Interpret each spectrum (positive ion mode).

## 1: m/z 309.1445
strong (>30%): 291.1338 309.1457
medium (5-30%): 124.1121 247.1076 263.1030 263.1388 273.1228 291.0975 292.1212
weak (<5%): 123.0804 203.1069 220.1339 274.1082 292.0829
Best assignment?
Ion formula C15H21N2O5+; adduct and structure open. Confidence 0.98. Retention time: 115 s.
Fragment ions: 123.0804: C8H11O+; 124.1121: C8H14N+; 203.1069: C13H15O2+; 220.1339: C13H18NO2+ loss of C2H3NO3; 247.1076: C13H15N2O3+ loss of C2H6O2; 263.1030: C13H15N2O4+ loss of C2H6O; 263.1388: C14H19N2O3+ loss of CH2O2; 273.1228: C15H17N2O3+ loss of 2 H2O; 274.1082: C15H16NO4+ loss of H2O + NH3; 291.1338: C15H19N2O4+ loss of H2O; 309.1457: C15H21N2O5+ precursor

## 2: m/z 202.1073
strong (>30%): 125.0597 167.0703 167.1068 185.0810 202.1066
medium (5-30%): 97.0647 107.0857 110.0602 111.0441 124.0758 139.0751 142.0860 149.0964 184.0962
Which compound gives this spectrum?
Ion formula C9H16NO4+; adduct and structure open. Confidence 1.00. Retention time: 112 s.
Fragment ions: 97.0647: C6H9O+; 107.0857: C8H11+ loss of CH5NO4; 111.0441: C6H7O2+ loss of C3H9NO2; 125.0597: C7H9O2+ loss of C2H7NO2; 139.0751: C8H11O2+ loss of CH5NO2; 167.0703: C9H11O3+ loss of H2O + NH3; 184.0962: C9H14NO3+ loss of H2O; 185.0810: C9H13O4+ loss of NH3; 202.1066: C9H16NO4+ precursor

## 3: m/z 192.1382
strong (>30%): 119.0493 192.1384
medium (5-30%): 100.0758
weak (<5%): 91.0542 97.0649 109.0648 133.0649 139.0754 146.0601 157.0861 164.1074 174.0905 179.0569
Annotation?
Ion formula C12H18NO+; adduct and structure open. Confidence 1.00. Retention time: 106 s.
Fragment ions: 100.0758: C5H10NO+ loss of C7H8; 119.0493: C8H7O+ loss of C4H11N; 192.1384: C12H18NO+ precursor

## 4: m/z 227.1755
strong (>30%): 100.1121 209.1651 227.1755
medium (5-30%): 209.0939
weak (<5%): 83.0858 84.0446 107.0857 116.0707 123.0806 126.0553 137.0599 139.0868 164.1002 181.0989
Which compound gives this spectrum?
Ion formula C12H23N2O2+; adduct and structure open. Confidence 1.00. Retention time: 110 s.
Fragment ions: 83.0858: C6H11+; 100.1121: C6H14N+; 116.0707: C5H10NO2+; 209.1651: C12H21N2O+ loss of H2O; 227.1755: C12H23N2O2+ precursor

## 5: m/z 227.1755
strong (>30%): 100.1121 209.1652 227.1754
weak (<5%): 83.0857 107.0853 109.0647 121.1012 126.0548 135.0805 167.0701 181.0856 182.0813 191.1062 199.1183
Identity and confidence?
Ion formula C12H23N2O2+; adduct and structure open. Confidence 1.00. Retention time: 116 s.
Fragment ions: 100.1121: C6H14N+; 209.1652: C12H21N2O+ loss of H2O; 227.1754: C12H23N2O2+ precursor

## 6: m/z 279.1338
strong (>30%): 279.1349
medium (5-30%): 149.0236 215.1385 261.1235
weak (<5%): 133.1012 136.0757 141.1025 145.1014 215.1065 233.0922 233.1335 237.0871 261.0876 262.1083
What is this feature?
Ion formula probably C14H19N2O4+. Confidence 0.85. Retention time: 114 s.
Fragment ions: 133.1012: C10H13+; 136.0757: C8H10NO+; 141.1025: C7H13N2O+; 145.1014: C11H13+; 149.0236: C8H5O3+; 233.0922: C12H13N2O3+ loss of C2H6O; 237.0871: C11H13N2O4+ loss of C3H6; 261.1235: C14H17N2O3+ loss of H2O; 262.1083: C14H16NO4+ loss of NH3; 279.1349: C14H19N2O4+ precursor

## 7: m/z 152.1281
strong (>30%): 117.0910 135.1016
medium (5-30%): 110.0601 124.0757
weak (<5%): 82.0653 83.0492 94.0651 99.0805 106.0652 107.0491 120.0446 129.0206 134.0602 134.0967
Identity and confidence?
C6H18NO3+; most likely C6H14O3 as [M+NH4]+. No structure assigned. Confidence 0.99. Retention time: 106 s.
Chance of each structure for C6H14O3 [M+NH4]+: Trimethylolpropane, CCC(CO)(CO)CO, p=0.25; 1,1'-oxydi-2-propanol, CC(O)COCC(C)O, p=0.13; 3-(3-hydroxypropoxy)propan-1-ol, OCCCOCCCO, p=0.03; other, p=0.59
Fragment ions: 117.0910: C6H13O2+ loss of H2O + NH3; 135.1016: C6H15O3+ loss of NH3

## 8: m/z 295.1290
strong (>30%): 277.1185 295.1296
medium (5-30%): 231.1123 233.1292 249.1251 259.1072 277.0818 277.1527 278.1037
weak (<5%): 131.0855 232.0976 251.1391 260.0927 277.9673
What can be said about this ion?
Ion formula C14H19N2O5+; adduct and structure open. Confidence 1.00. Retention time: 112 s.
Fragment ions: 131.0855: C10H11+; 231.1123: C13H15N2O2+ loss of CH2O2 + H2O; 232.0976: C13H14NO3+ loss of CH5NO2; 233.1292: C13H17N2O2+ loss of CH2O3; 251.1391: C13H19N2O3+ loss of CO2; 259.1072: C14H15N2O3+ loss of 2 H2O; 260.0927: C14H14NO4+ loss of H2O + NH3; 277.1185: C14H17N2O4+ loss of H2O; 295.1296: C14H19N2O5+ precursor

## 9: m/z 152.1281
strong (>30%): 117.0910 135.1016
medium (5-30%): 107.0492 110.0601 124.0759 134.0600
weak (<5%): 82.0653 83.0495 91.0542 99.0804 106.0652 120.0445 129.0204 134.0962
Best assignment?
C6H18NO3+; most likely C6H14O3 as [M+NH4]+. No structure assigned. Confidence 0.99. Retention time: 111 s.
Chance of each structure for C6H14O3 [M+NH4]+: Trimethylolpropane, CCC(CO)(CO)CO, p=0.25; 1,1'-oxydi-2-propanol, CC(O)COCC(C)O, p=0.13; 3-(3-hydroxypropoxy)propan-1-ol, OCCCOCCCO, p=0.03; other, p=0.59
Fragment ions: 117.0910: C6H13O2+ loss of H2O + NH3; 135.1016: C6H15O3+ loss of NH3

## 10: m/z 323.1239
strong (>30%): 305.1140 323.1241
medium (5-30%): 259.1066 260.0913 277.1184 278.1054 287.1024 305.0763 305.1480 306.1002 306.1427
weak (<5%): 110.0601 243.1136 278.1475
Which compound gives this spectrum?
Ion formula C15H19N2O6+; adduct and structure open. Confidence 0.99. Retention time: 111 s.
Fragment ions: 110.0601: C6H8NO+; 243.1136: C14H15N2O2+ loss of CH4O4; 260.0913: C14H14NO4+ loss of CH5NO2; 277.1184: C14H17N2O4+ loss of CH2O2; 287.1024: C15H15N2O4+ loss of 2 H2O; 305.1140: C15H17N2O5+ loss of H2O; 323.1241: C15H19N2O6+ precursor

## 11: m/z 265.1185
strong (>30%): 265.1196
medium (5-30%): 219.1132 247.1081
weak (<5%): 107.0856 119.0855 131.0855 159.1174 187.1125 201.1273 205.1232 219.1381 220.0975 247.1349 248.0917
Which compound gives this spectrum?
Ion formula C13H17N2O4+; adduct and structure open. Confidence 0.99. Retention time: 110 s.
Fragment ions: 107.0856: C8H11+; 119.0855: C9H11+; 131.0855: C10H11+; 159.1174: C12H15+; 219.1132: C12H15N2O2+ loss of CH2O2; 220.0975: C12H14NO3+ loss of CH3NO; 247.1081: C13H15N2O3+ loss of H2O; 248.0917: C13H14NO4+ loss of NH3; 265.1196: C13H17N2O4+ precursor

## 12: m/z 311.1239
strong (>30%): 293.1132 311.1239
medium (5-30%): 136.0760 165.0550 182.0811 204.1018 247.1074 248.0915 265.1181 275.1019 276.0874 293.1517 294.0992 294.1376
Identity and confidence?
Ion formula C14H19N2O6+; adduct and structure open. Confidence 1.00. Retention time: 109 s.
Fragment ions: 136.0760: C8H10NO+; 165.0550: C9H9O3+; 182.0811: C9H12NO3+; 204.1018: C12H14NO2+; 247.1074: C13H15N2O3+ loss of CH2O2 + H2O; 248.0915: C13H14NO4+ loss of CH5NO2; 265.1181: C13H17N2O4+ loss of CH2O2; 275.1019: C14H15N2O4+ loss of 2 H2O; 276.0874: C14H14NO5+ loss of H2O + NH3; 293.1132: C14H17N2O5+ loss of H2O; 311.1239: C14H19N2O6+ precursor

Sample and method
Source given for the study: environmental samples
Instrument: Q Exactive
Study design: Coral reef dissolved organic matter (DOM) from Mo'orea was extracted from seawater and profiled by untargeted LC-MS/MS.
Method: Q Exactive LC-MS/MS, PPL extract
Setting: coral reef, Mo'orea
Material: seawater DOM (PPL extract)
Data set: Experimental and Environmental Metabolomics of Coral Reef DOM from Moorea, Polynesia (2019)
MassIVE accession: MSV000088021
